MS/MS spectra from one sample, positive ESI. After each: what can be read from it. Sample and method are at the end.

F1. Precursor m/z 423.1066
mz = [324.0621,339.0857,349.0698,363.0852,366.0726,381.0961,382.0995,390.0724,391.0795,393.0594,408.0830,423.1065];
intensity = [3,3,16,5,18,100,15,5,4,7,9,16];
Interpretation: The ion is C23H19O8+. Confidence 0.99. Elutes at 4.9 min.
Assigned peaks: m/z 349.0698 C20H13O6+ (C3H6O2 lost) | m/z 363.0852 C21H15O6+ (C2H4O2 lost) | m/z 366.0726 C20H14O7+• | m/z 381.0961 C21H17O7+ (C2H2O lost) | m/z 391.0795 C22H15O7+ (CH4O lost) | m/z 393.0594 C21H13O8+ (C2H6 lost) | m/z 423.1065 precursor

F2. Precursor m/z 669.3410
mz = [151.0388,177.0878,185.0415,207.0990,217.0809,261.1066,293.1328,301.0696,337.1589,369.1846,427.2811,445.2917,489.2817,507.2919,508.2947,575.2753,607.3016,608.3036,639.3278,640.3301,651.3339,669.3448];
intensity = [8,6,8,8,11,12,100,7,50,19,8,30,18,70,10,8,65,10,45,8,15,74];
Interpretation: Formula only (level 4): C32H42F2N10O4, [M+H]+. Elutes at 4.8 min.
Assigned peaks: m/z 151.0388 C8H7O3+ | m/z 177.0878 C7H9N6+ | m/z 261.1066 C19H14F+ | m/z 607.3016 C30H38FN9O4+• | m/z 651.3339 C32H41F2N10O3+ (H2O lost) | m/z 669.3448 precursor

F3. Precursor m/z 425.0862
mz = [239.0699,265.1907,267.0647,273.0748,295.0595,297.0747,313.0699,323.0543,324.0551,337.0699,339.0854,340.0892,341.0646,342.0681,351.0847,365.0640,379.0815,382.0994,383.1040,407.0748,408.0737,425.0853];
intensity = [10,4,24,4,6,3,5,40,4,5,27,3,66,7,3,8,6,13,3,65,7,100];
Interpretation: The ion is C22H17O9+. Confidence 1.00. Elutes at 5.0 min.
Assigned peaks: m/z 239.0699 C15H11O3+ (C7H6O6 lost) | m/z 267.0647 C16H11O4+ (C6H6O5 lost) | m/z 273.0748 C15H13O5+ (C7H4O4 lost) | m/z 295.0595 C17H11O5+ (C5H6O4 lost) | m/z 297.0747 C17H13O5+ (C5H4O4 lost) | m/z 313.0699 C17H13O6+ (C5H4O3 lost) | m/z 323.0543 C18H11O6+ (C4H6O3 lost) | m/z 337.0699 C19H13O6+ (C3H4O3 lost) | m/z 339.0854 C19H15O6+ (C3H2O3 lost) | m/z 341.0646 C18H13O7+ (C4H4O2 lost) | m/z 351.0847 C20H15O6+ (C2H2O3 lost) | m/z 365.0640 C20H13O7+ (C2H4O2 lost) | m/z 379.0815 C21H15O7+ (CH2O2 lost) | m/z 407.0748 C22H15O8+ (H2O lost) | m/z 425.0853 precursor

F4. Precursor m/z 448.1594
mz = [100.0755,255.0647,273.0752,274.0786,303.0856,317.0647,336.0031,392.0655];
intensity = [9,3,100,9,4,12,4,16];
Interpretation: The ion is C22H26NO9+. Class: Benzene and substituted derivatives. Confidence 0.96. Elutes at 5.0 min.
Assigned peaks: m/z 100.0755 C5H10NO+ | m/z 273.0752 C15H13O5+ (C7H13NO4 lost) | m/z 303.0856 C16H15O6+ (C6H11NO3 lost) | m/z 317.0647 C16H13O7+ (C6H13NO2 lost)

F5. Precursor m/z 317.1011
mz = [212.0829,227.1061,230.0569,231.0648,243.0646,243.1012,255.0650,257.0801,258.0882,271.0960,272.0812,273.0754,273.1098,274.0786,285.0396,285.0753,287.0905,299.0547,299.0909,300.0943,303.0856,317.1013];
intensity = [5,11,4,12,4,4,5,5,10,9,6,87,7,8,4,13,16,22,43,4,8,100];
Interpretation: Likely formula C17H16O6 ([M+H]+, ion C17H17O6+). Confidence 0.94. Elutes at 4.8 min.
Assigned peaks: m/z 227.1061 C15H15O2+ (C2H2O4 lost) | m/z 231.0648 C13H11O4+ (C4H6O2 lost) | m/z 243.0646 C14H11O4+ (C3H6O2 lost) | m/z 243.1012 C15H15O3+ (C2H2O3 lost) | m/z 255.0650 C15H11O4+ (C2H6O2 lost) | m/z 257.0801 C15H13O4+ (C2H4O2 lost) | m/z 258.0882 C15H14O4+• | m/z 271.0960 C16H15O4+ (CH2O2 lost) | m/z 273.0754 C15H13O5+ (C2H4O lost) | m/z 285.0753 C16H13O5+ (CH4O lost) | m/z 287.0905 C16H15O5+ (CH2O lost) | m/z 299.0909 C17H15O5+ (H2O lost) | m/z 303.0856 C16H15O6+ (CH2 lost) | m/z 317.1013 precursor

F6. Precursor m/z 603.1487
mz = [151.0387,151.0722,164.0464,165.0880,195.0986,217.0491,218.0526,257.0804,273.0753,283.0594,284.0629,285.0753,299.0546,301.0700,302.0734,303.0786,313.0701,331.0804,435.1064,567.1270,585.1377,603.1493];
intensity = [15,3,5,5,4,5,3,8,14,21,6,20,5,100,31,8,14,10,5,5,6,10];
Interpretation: The ion is C32H27O12+. Confidence 0.98. Elutes at 4.9 min.
Assigned peaks: m/z 151.0387 C8H7O3+ | m/z 217.0491 C12H9O4+ | m/z 257.0804 C15H13O4+ | m/z 273.0753 C15H13O5+ | m/z 283.0594 C16H11O5+ | m/z 285.0753 C16H13O5+ | m/z 299.0546 C16H11O6+ | m/z 301.0700 C16H13O6+ | m/z 313.0701 C17H13O6+ | m/z 331.0804 C17H15O7+ | m/z 435.1064 C24H19O8+ (C8H8O4 lost) | m/z 567.1270 C32H23O10+ (2 H2O lost) | m/z 585.1377 C32H25O11+ (H2O lost) | m/z 603.1493 precursor

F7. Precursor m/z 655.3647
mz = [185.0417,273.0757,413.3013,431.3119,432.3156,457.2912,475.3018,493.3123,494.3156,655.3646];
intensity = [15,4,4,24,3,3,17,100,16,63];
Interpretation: Likely formula C32H56O12 ([M+Na]+, ion C32H56NaO12+). Class: Prenol lipids. Confidence 0.94. Elutes at 5.0 min.
Assigned peaks: m/z 185.0417 C6H10NaO5+ | m/z 431.3119 C25H44NaO4+ | m/z 475.3018 C26H44NaO6+ (C6H12O6 lost) | m/z 493.3123 C26H46NaO7+ (C6H10O5 lost) | m/z 655.3646 precursor

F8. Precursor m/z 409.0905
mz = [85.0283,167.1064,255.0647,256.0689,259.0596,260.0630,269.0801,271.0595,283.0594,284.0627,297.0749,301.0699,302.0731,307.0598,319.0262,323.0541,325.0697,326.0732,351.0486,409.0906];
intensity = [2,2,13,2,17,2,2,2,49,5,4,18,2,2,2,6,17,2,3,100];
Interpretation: The ion is C22H17O8+. Another ion of the same compound would help confirm this. Confidence 0.95. Elutes at 4.8 min.
Assigned peaks: m/z 255.0647 C15H11O4+ (C7H6O4 lost) | m/z 259.0596 C14H11O5+ (C8H6O3 lost) | m/z 269.0801 C16H13O4+ (C6H4O4 lost) | m/z 283.0594 C16H11O5+ (C6H6O3 lost) | m/z 297.0749 C17H13O5+ (C5H4O3 lost) | m/z 301.0699 C16H13O6+ (C6H4O2 lost) | m/z 323.0541 C18H11O6+ (C4H6O2 lost) | m/z 325.0697 C18H13O6+ (C4H4O2 lost) | m/z 351.0486 C19H11O7+ (C3H6O lost) | m/z 409.0906 precursor

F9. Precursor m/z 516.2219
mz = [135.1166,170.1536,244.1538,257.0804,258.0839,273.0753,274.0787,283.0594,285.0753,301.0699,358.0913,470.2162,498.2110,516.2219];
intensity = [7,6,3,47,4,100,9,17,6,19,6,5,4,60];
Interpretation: The ion is C27H34NO9+. Confidence 0.99. Elutes at 4.9 min.
Assigned peaks: m/z 135.1166 C10H15+ | m/z 170.1536 C10H20NO+ | m/z 257.0804 C15H13O4+ | m/z 273.0753 C15H13O5+ | m/z 283.0594 C16H11O5+ | m/z 285.0753 C16H13O5+ | m/z 301.0699 C16H13O6+ | m/z 358.0913 C18H16NO7+ (C9H18O2 lost) | m/z 470.2162 C26H32NO7+ (CH2O2 lost) | m/z 516.2219 precursor

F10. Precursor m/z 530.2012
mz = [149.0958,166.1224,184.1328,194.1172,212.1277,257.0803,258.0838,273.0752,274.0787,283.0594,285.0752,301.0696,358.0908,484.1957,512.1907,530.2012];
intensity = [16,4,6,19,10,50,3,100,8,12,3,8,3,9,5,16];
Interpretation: The ion is C27H32NO10+. Confidence 0.94. Elutes at 4.8 min.
Assigned peaks: m/z 149.0958 C10H13O+ | m/z 184.1328 C10H18NO2+ | m/z 194.1172 C11H16NO2+ | m/z 212.1277 C11H18NO3+ | m/z 257.0803 C15H13O4+ | m/z 273.0752 C15H13O5+ | m/z 283.0594 C16H11O5+ | m/z 301.0696 C16H13O6+ | m/z 484.1957 C26H30NO8+ (CH2O2 lost) | m/z 512.1907 C27H30NO9+ (H2O lost) | m/z 530.2012 precursor

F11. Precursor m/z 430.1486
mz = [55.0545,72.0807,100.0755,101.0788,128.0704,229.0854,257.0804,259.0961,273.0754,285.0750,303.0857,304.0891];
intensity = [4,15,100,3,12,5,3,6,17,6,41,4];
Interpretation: Ion formula probably C22H24NO8+. Confidence 0.51. Elutes at 4.9 min.
Assigned peaks: m/z 72.0807 C4H10N+ | m/z 100.0755 C5H10NO+ | m/z 128.0704 C6H10NO2+ | m/z 229.0854 C14H13O3+ | m/z 259.0961 C15H15O4+ (C7H9NO4 lost) | m/z 273.0754 C15H13O5+ (C7H11NO3 lost) | m/z 285.0750 C16H13O5+ (C6H11NO3 lost) | m/z 303.0857 C16H15O6+ (C6H9NO2 lost)

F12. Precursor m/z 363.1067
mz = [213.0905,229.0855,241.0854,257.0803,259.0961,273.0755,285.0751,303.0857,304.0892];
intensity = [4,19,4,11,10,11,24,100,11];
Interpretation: Likely formula C18H18O8 ([M+H]+, ion C18H19O8+). Confidence 1.00. Elutes at 4.9 min.
Assigned peaks: m/z 213.0905 C14H13O2+ (C4H6O6 lost) | m/z 229.0855 C14H13O3+ (C4H6O5 lost) | m/z 241.0854 C15H13O3+ (C3H6O5 lost) | m/z 257.0803 C15H13O4+ (C3H6O4 lost) | m/z 259.0961 C15H15O4+ (C3H4O4 lost) | m/z 273.0755 C15H13O5+ (C3H6O3 lost) | m/z 285.0751 C16H13O5+ (C2H6O3 lost) | m/z 303.0857 C16H15O6+ (C2H4O2 lost)
Structure candidates for C18H18O8 [M+H]+, most likely first: 0.09 COc1cc(O)c(Oc2cc(C)cc(O)c2C(=O)O)c(COC(C)=O)c1 (in silico) | 0.05 COc1cc(O)c(Oc2cc(C)cc(OC(C)=O)c2C(=O)O)c(CO)c1 (in silico) | 0.86 other

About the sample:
Species: Alternaria
Mass spectrometer: Q Exactive
Run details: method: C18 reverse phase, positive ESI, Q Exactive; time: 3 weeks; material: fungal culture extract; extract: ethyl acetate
Title: Chemical and Genetic Fungal Diversity
